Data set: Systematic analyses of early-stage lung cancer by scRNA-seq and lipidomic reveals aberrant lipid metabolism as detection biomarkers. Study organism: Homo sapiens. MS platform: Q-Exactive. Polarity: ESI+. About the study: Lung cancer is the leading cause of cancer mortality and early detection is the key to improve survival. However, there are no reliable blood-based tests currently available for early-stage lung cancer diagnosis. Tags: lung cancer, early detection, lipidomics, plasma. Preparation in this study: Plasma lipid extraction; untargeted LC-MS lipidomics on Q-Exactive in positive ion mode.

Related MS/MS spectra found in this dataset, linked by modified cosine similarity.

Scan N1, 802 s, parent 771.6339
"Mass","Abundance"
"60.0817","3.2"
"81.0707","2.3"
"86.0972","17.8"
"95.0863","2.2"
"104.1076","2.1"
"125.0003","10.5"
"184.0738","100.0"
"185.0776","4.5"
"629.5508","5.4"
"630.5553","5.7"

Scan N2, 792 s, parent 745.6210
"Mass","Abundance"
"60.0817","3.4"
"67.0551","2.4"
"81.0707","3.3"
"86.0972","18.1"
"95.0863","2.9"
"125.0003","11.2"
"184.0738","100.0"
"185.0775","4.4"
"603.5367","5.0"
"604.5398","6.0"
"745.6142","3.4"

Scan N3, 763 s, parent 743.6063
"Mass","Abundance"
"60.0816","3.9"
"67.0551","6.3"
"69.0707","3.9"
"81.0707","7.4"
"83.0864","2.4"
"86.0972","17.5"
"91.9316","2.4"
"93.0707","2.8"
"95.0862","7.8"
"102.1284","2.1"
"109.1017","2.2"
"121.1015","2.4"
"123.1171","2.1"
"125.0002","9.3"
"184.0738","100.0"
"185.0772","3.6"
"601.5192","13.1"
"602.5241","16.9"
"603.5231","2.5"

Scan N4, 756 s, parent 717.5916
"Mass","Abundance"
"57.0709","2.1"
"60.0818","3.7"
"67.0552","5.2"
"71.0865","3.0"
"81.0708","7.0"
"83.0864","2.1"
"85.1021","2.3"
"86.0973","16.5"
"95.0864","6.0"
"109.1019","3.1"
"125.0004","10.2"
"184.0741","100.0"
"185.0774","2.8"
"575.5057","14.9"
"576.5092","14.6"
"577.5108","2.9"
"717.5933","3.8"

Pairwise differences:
N3 - N4: 26.0148 (+C2H2)
N2 - N4: 28.0294 (+C2H4)
N1 - N2: 26.0129 (+C2H2)

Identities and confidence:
N4: SM 35:1;O2, C40H81N2O6P, [M+H]+; sphingomyelin by its class-specific fragments. Sum composition; the individual chains are not resolved.
N3: SM 37:2;O2, C42H83N2O6P, [M+H]+; sphingomyelin by its class-specific fragments.
N2: [M+H]+ of SM 37:1;O2, C42H85N2O6P (rule-based lipid annotation).
N1: Lipid: SM 39:2;O2 (C44H87N2O6P, [M+H]+). Only the total of carbons and double bonds is known.
